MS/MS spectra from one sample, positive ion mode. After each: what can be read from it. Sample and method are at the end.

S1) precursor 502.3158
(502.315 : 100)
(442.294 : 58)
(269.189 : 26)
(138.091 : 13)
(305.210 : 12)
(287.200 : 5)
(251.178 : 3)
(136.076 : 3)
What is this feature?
Ion formula probably C29H44NO6+. Eluted at 388 s.
Assigned peaks: 136.076 C8H10NO+ | 138.091 C8H12NO+ | 269.189 C19H25O+ | 287.200 C19H27O2+ | 305.210 C19H29O3+ loss of C10H15NO3 | 442.294 C27H40NO4+ loss of C2H4O2 | 502.315 C29H44NO6+ precursor

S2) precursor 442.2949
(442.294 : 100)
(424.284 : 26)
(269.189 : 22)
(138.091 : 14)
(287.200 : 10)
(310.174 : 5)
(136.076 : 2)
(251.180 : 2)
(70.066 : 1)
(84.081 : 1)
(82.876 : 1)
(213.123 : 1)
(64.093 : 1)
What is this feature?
The ion is C27H40NO4+. Class: Steroids and steroid derivatives. Possibly an in-source product of S1. Eluted at 391 s.
Assigned peaks: 70.066 C4H8N+ | 84.081 C5H10N+ | 136.076 C8H10NO+ | 138.091 C8H12NO+ | 251.180 C19H23+ loss of C8H17NO4 | 269.189 C19H25O+ loss of C8H15NO3 | 287.200 C19H27O2+ loss of C8H13NO2 | 424.284 C27H38NO3+ loss of H2O | 442.294 C27H40NO4+ precursor

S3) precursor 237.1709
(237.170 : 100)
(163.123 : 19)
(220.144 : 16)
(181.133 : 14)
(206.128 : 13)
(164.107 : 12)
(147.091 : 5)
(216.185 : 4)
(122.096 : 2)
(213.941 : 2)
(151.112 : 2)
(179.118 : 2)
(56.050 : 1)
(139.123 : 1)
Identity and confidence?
Ion formula probably C12H21N4O+. Eluted at 395 s.
Assigned peaks: 56.050 C3H6N+ loss of C9H15N3O | 122.096 C8H12N+ loss of C4H9N3O | 139.123 C8H15N2+ loss of C4H6N2O | 147.091 C9H11N2+ loss of C3H10N2O | 151.112 C10H15O+ loss of C2H6N4 | 163.123 C10H15N2+ loss of C2H6N2O | 164.107 C10H14NO+ loss of C2H7N3 | 179.118 C10H15N2O+ loss of C2H6N2 | 181.133 C10H17N2O+ loss of C2H4N2 | 206.128 C11H16N3O+ loss of CH5N | 220.144 C12H18N3O+ loss of NH3 | 237.170 C12H21N4O+ precursor

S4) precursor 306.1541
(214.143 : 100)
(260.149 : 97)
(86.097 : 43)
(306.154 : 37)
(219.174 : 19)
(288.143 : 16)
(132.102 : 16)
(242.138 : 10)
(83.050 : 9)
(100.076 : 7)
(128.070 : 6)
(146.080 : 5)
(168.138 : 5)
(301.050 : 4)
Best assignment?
Likely formula C13H23NO7 ([M+H]+, ion C13H24NO7+). Class: Carboxylic acids and derivatives. Eluted at 406 s.
Assigned peaks: 83.050 C5H7O+ | 86.097 C5H12N+ | 100.076 C5H10NO+ | 128.070 C6H10NO2+ loss of C7H14O5 | 132.102 C6H14NO2+ loss of C7H10O5 | 146.080 C6H12NO3+ loss of C7H12O4 | 168.138 C10H18NO+ loss of C3H6O6 | 214.143 C11H20NO3+ loss of C2H4O4 | 242.138 C12H20NO4+ loss of CH2O2 + H2O | 260.149 C12H22NO5+ loss of CH2O2 | 288.143 C13H22NO6+ loss of H2O | 306.154 C13H24NO7+ precursor

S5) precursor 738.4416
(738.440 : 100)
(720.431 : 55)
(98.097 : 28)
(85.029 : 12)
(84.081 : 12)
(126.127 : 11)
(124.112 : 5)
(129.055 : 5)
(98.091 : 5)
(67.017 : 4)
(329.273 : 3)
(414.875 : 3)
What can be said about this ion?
Likely formula C39H63NO12 ([M+H]+, ion C39H64NO12+). Class: Steroids and steroid derivatives. Eluted at 420 s.
Possible structures for C39H63NO12 [M+H]+ (probability): 13% CC1CCC(C(C)C2C(O)CC3C4CC=C5CC(OC6OC(CO)C(OC7OC(CO)C(O)C(O)C7O)C(O)C6O)CCC5(C)C4CCC32C)=NC1 | 87% not listed
Assigned peaks: 67.017 C4H3O+ | 84.081 C5H10N+ | 85.029 C4H5O2+ | 98.097 C6H12N+ | 124.112 C8H14N+ | 126.127 C8H16N+ | 129.055 C6H9O3+ | 720.431 C39H62NO11+ loss of H2O | 738.440 C39H64NO12+ precursor

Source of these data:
Source: Solanum pseudoquina
Acquired on: Q Exactive Plus
Preparation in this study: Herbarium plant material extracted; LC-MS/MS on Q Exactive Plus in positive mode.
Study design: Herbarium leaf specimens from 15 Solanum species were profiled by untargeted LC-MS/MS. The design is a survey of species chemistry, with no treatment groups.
Method: positive mode, Q Exactive Plus
Material: herbarium plant specimen
Dataset: RFA Herbarium Solanum samples 2018
Keywords: Solanum, Herbarium
